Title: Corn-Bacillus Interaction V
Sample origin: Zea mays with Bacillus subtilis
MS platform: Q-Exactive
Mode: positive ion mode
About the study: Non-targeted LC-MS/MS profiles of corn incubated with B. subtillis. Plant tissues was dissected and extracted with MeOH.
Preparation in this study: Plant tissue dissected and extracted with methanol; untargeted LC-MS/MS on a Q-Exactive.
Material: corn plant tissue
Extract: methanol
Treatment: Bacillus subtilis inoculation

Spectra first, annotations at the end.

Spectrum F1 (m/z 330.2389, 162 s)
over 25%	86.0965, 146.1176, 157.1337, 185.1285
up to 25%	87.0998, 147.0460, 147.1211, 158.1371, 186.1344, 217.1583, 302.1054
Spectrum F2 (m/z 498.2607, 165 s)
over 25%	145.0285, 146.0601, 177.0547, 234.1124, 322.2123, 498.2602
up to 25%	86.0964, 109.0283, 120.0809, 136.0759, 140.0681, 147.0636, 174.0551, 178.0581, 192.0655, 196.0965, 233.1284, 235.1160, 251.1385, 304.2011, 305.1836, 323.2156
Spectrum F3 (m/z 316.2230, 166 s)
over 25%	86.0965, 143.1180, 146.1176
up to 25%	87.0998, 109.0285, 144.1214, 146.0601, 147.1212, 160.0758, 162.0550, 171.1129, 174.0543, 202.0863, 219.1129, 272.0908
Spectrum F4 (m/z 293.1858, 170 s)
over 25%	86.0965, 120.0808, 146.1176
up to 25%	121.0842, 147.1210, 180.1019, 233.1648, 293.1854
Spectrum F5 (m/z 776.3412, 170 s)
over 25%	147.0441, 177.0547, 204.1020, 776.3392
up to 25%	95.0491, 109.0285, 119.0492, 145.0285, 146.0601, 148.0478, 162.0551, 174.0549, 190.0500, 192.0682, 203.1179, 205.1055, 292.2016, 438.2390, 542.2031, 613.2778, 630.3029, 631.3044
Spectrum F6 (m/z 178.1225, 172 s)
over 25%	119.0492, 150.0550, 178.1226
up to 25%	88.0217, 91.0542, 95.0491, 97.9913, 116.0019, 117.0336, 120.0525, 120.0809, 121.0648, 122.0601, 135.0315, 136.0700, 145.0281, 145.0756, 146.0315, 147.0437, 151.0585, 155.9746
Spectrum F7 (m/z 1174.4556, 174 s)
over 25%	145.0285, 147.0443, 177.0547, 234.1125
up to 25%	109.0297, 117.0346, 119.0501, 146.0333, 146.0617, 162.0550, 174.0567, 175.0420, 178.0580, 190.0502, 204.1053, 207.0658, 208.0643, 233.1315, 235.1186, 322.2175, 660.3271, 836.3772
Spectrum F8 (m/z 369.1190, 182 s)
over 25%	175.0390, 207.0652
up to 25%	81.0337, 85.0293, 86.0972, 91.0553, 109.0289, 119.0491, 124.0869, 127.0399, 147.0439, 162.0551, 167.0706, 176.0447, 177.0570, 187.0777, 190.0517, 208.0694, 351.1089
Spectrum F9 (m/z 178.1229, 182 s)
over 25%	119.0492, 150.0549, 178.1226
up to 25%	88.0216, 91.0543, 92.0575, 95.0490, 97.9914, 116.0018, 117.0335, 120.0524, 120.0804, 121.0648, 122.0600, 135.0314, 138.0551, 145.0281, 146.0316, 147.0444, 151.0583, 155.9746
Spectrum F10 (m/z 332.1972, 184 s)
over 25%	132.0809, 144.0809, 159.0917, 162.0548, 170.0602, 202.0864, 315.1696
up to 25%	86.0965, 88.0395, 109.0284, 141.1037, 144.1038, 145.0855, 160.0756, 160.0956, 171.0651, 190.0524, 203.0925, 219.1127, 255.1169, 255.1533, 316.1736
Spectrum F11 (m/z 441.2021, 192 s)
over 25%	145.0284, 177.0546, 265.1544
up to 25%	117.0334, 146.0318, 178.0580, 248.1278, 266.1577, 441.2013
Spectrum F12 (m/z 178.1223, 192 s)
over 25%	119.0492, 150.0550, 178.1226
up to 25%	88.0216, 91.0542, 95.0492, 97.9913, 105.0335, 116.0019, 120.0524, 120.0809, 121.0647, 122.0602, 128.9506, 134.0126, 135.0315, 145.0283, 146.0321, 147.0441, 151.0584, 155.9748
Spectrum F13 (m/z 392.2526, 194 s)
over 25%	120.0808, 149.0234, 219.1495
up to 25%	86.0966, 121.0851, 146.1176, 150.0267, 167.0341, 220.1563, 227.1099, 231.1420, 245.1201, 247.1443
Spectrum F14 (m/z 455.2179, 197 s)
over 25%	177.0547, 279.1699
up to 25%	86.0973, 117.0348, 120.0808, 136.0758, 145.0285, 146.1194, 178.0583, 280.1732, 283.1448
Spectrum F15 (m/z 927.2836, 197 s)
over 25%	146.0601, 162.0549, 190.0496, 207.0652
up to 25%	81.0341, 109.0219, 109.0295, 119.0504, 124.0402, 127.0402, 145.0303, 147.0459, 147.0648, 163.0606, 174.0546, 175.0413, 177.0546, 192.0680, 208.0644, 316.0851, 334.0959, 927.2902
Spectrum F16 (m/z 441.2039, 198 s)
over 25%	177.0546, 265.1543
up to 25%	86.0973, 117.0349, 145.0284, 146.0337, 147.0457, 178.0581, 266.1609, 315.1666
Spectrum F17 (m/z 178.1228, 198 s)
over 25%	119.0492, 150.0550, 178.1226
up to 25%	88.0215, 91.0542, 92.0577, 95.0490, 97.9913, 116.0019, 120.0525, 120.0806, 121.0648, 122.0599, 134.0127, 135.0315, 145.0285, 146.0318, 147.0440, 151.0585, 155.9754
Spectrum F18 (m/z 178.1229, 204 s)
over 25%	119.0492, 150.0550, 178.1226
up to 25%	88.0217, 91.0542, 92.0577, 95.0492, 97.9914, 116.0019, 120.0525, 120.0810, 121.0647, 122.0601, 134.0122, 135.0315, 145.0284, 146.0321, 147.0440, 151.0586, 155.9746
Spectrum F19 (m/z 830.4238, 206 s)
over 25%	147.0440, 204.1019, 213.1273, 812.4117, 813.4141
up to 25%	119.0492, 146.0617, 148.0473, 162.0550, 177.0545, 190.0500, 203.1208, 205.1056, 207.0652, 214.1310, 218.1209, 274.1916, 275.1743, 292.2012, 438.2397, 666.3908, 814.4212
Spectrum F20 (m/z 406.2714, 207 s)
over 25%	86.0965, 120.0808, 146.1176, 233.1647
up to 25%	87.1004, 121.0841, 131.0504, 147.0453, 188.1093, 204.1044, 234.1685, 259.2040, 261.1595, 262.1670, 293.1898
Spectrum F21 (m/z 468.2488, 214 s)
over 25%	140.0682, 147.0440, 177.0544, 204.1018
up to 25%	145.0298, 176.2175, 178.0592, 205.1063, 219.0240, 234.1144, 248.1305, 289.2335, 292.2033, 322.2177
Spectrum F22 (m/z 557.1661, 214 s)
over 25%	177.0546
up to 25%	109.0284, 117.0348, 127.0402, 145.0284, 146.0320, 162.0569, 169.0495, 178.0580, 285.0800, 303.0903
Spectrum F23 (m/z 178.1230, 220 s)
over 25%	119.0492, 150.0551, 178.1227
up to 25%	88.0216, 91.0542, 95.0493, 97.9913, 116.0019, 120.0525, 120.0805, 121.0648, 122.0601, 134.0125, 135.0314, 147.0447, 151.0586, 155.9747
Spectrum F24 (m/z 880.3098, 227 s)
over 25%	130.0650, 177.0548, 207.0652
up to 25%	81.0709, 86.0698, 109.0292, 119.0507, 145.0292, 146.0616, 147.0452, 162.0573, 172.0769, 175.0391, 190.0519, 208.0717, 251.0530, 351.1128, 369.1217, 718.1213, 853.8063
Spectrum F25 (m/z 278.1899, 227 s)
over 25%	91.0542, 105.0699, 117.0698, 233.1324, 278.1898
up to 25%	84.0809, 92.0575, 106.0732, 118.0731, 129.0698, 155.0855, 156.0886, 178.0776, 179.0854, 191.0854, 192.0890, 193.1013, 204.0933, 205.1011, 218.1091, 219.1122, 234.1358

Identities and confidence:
F1 (330.2389): C16H32N3O4+; most likely C16H31N3O4 as [M+H]+. No structure assigned.
Peak assignments: m/z 217.1583 C15H21O+ | m/z 185.1285 C9H17N2O2+ | m/z 157.1337 C8H17N2O+ | m/z 146.1176 C7H16NO2+ | m/z 86.0965 C5H12N+
F2 (498.2607): Ion formula C27H36N3O6+; adduct and structure open.
Peak assignments: m/z 498.2602 C27H36N3O6+ (precursor) | m/z 322.2123 C17H28N3O3+ | m/z 304.2011 C17H26N3O2+ | m/z 251.1385 C13H19N2O3+ | m/z 234.1124 C13H16NO3+ | m/z 233.1284 C13H17N2O2+ | m/z 196.0965 C10H14NO3+ | m/z 192.0655 C10H10NO3+ | m/z 177.0547 C10H9O3+ | m/z 174.0551 C10H8NO2+ | m/z 146.0601 C9H8NO+ | m/z 145.0285 C9H5O2+ | m/z 136.0759 C8H10NO+ | m/z 120.0809 C8H10N+ | m/z 109.0283 C6H5O2+ | m/z 86.0964 C5H12N+
F3 (316.2230): C15H30N3O4+; most likely C15H29N3O4 as [M+H]+. No structure assigned.
Peak assignments: m/z 171.1129 C8H15N2O2+ | m/z 162.0550 C9H8NO2+ | m/z 146.1176 C7H16NO2+ | m/z 146.0601 C9H8NO+ | m/z 143.1180 C7H15N2O+ | m/z 109.0285 C6H5O2+ | m/z 86.0965 C5H12N+
F4 (293.1858): C16H25N2O3+; most likely C16H24N2O3 as [M+H]+. No structure assigned.
Peak assignments: m/z 293.1854 C16H25N2O3+ (precursor) | m/z 180.1019 C10H14NO2+ | m/z 146.1176 C7H16NO2+ | m/z 120.0808 C8H10N+ | m/z 86.0965 C5H12N+
Structure candidates for C16H24N2O3 [M+H]+, most likely first: COC(=O)C(CC(C)C)NC(=O)C(N)Cc1ccccc1 46% | COC(=O)C(Cc1ccccc1)NC(=O)C(N)CC(C)C 7% | CCC(C)C(NC(=O)C(N)Cc1ccccc1)C(=O)OC (in silico) 3% | something else 44%
F5 (776.3412): C41H50N3O12+; most likely C41H49N3O12 as [M+H]+. No structure assigned.
Peak assignments: m/z 776.3392 C41H50N3O12+ (precursor) | m/z 542.2031 C28H32NO10+ | m/z 438.2390 C25H32N3O4+ | m/z 292.2016 C16H26N3O2+ | m/z 204.1020 C12H14NO2+ | m/z 203.1179 C12H15N2O+ | m/z 190.0500 C10H8NO3+ | m/z 177.0547 C10H9O3+ | m/z 174.0549 C10H8NO2+ | m/z 162.0551 C9H8NO2+ | m/z 147.0441 C9H7O2+ | m/z 146.0601 C9H8NO+ | m/z 145.0285 C9H5O2+ | m/z 119.0492 C8H7O+ | m/z 109.0285 C6H5O2+ | m/z 95.0491 C6H7O+
F6 (178.1225): Ion formula C11H16NO+; adduct and structure open.
Peak assignments: m/z 178.1226 C11H16NO+ (precursor) | m/z 122.0601 C7H8NO+ (loss of C4H8) | m/z 120.0809 C8H10N+ (loss of C3H6O) | m/z 119.0492 C8H7O+ (loss of C3H9N) | m/z 95.0491 C6H7O+ (loss of C5H9N) | m/z 91.0542 C7H7+ (loss of C4H9NO)
F7 (1174.4556): No annotation.
F8 (369.1190): Ion formula C17H21O9+; adduct and structure open.
Peak assignments: m/z 351.1089 C17H19O8+ (loss of H2O) | m/z 207.0652 C11H11O4+ | m/z 175.0390 C10H7O3+ | m/z 167.0706 C9H11O3+ | m/z 147.0439 C9H7O2+ | m/z 119.0491 C8H7O+ | m/z 91.0553 C7H7+ | m/z 85.0293 C4H5O2+ | m/z 81.0337 C5H5O+
F9 (178.1229): Ion formula C11H16NO+; adduct and structure open.
Peak assignments: m/z 178.1226 C11H16NO+ (precursor) | m/z 122.0600 C7H8NO+ (loss of C4H8) | m/z 121.0648 C8H9O+ (loss of C3H7N) | m/z 119.0492 C8H7O+ (loss of C3H9N) | m/z 95.0490 C6H7O+ (loss of C5H9N) | m/z 91.0543 C7H7+ (loss of C4H9NO)
F10 (332.1972): Ion formula C18H26N3O3+; adduct and structure open. Likely class: Carboxylic acids and derivatives.
Peak assignments: m/z 315.1696 C18H23N2O3+ (loss of NH3) | m/z 219.1127 C12H15N2O2+ | m/z 202.0864 C12H12NO2+ | m/z 170.0602 C11H8NO+ | m/z 162.0548 C9H8NO2+ | m/z 160.0756 C10H10NO+ | m/z 159.0917 C10H11N2+ | m/z 144.0809 C10H10N+ | m/z 132.0809 C9H10N+ | m/z 109.0284 C6H5O2+ | m/z 88.0395 C3H6NO2+ | m/z 86.0965 C5H12N+
F11 (441.2021): Diferuloyl putrescine, C24H28N2O6, [M+H]+, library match (level 2). SMILES COc1cc(C=CC(=O)NCCCCNC(=O)C=Cc2ccc(O)c(OC)c2)ccc1O.
Peak assignments: m/z 441.2013 C24H29N2O6+ (precursor) | m/z 265.1544 C14H21N2O3+ | m/z 248.1278 C14H18NO3+ | m/z 177.0546 C10H9O3+ feruloyl acylium | m/z 145.0284 C9H5O2+ | m/z 117.0334 C8H5O+
F12 (178.1223): Ion formula C11H16NO+; adduct and structure open.
Peak assignments: m/z 178.1226 C11H16NO+ (precursor) | m/z 122.0602 C7H8NO+ (loss of C4H8) | m/z 120.0809 C8H10N+ (loss of C3H6O) | m/z 119.0492 C8H7O+ (loss of C3H9N) | m/z 105.0335 C7H5O+ (loss of C4H11N) | m/z 95.0492 C6H7O+ (loss of C5H9N) | m/z 91.0542 C7H7+ (loss of C4H9NO)
F13 (392.2526): C21H34N3O4+; most likely C21H33N3O4 as [M+H]+. No structure assigned.
Peak assignments: m/z 247.1443 C14H19N2O2+ | m/z 219.1495 C13H19N2O+ | m/z 167.0341 C8H7O4+ | m/z 149.0234 C8H5O3+ | m/z 146.1176 C7H16NO2+ | m/z 120.0808 C8H10N+ | m/z 86.0966 C5H12N+
F14 (455.2179): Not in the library, but it fragments like Diferuloyl putrescine (COc1cc(C=CC(=O)NCCCCNC(=O)C=Cc2ccc(O)c(OC)c2)ccc1O) offset by +14.0157 = +CH2. Ion C25H31N2O6+, neutral C25H30N2O6. The link is tentative.
Peak assignments: m/z 279.1699 C15H23N2O3+ | m/z 177.0547 C10H9O3+ | m/z 145.0285 C9H5O2+
F15 (927.2836): Unassigned.
F16 (441.2039): Level 3: C24H28N2O6 | [M+H]+ | Diferuloyl putrescine or isomer | COc1cc(C=CC(=O)NCCCCNC(=O)C=Cc2ccc(O)c(OC)c2)ccc1O.
Peak assignments: m/z 265.1543 C14H21N2O3+ | m/z 177.0546 C10H9O3+ | m/z 145.0284 C9H5O2+
F17 (178.1228): Ion formula C11H16NO+; adduct and structure open.
Peak assignments: m/z 178.1226 C11H16NO+ (precursor) | m/z 122.0599 C7H8NO+ (loss of C4H8) | m/z 119.0492 C8H7O+ (loss of C3H9N) | m/z 95.0490 C6H7O+ (loss of C5H9N) | m/z 91.0542 C7H7+ (loss of C4H9NO)
F18 (178.1229): Ion formula C11H16NO+; adduct and structure open.
Peak assignments: m/z 178.1226 C11H16NO+ (precursor) | m/z 122.0601 C7H8NO+ (loss of C4H8) | m/z 120.0810 C8H10N+ (loss of C3H6O) | m/z 119.0492 C8H7O+ (loss of C3H9N) | m/z 95.0492 C6H7O+ (loss of C5H9N) | m/z 91.0542 C7H7+ (loss of C4H9NO)
F19 (830.4238): No confident match or formula.
F20 (406.2714): C22H36N3O4+; most likely C22H35N3O4 as [M+H]+. No structure assigned.
Peak assignments: m/z 293.1898 C21H25O+ | m/z 261.1595 C15H21N2O2+ | m/z 233.1647 C14H21N2O+ | m/z 146.1176 C7H16NO2+ | m/z 120.0808 C8H10N+ | m/z 86.0965 C5H12N+
F21 (468.2488): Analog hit: Caffeoyl,feruloyl-spermidine | COc1cc(C=CC(=O)NCCCCNCCCNC(=O)C=Cc2ccc(O)c(O)c2)ccc1O | [M+H]+ | delta -15.9949 | -O. So [M+H]+ of C26H33N3O5. Most simply one oxygen fewer (a deoxy form), position undetermined. Treat the relationship as a lead only.
Peak assignments: m/z 322.2177 C22H28NO+ | m/z 204.1018 C12H14NO2+ | m/z 177.0544 C10H9O3+ | m/z 147.0440 C9H7O2+
F22 (557.1661): Ion formula C28H29O12+; adduct and structure open.
Peak assignments: m/z 177.0546 C10H9O3+ | m/z 169.0495 C8H9O4+ | m/z 145.0284 C9H5O2+
F23 (178.1230): Ion formula C11H16NO+; adduct and structure open.
Peak assignments: m/z 178.1227 C11H16NO+ (precursor) | m/z 122.0601 C7H8NO+ (loss of C4H8) | m/z 119.0492 C8H7O+ (loss of C3H9N) | m/z 95.0493 C6H7O+ (loss of C5H9N) | m/z 91.0542 C7H7+ (loss of C4H9NO)
F24 (880.3098): Unassigned.
F25 (278.1899): Ion formula C20H24N+; adduct and structure open.
Peak assignments: m/z 278.1898 C20H24N+ (precursor) | m/z 233.1324 C18H17+ (loss of C2H7N) | m/z 218.1091 C17H14+• | m/z 205.1011 C16H13+ (loss of C4H11N) | m/z 191.0854 C15H11+ (loss of C5H13N) | m/z 179.0854 C14H11+ (loss of C6H13N) | m/z 155.0855 C12H11+ | m/z 129.0698 C10H9+ | m/z 117.0698 C9H9+ | m/z 105.0699 C8H9+ | m/z 91.0542 C7H7+ | m/z 84.0809 C5H10N+
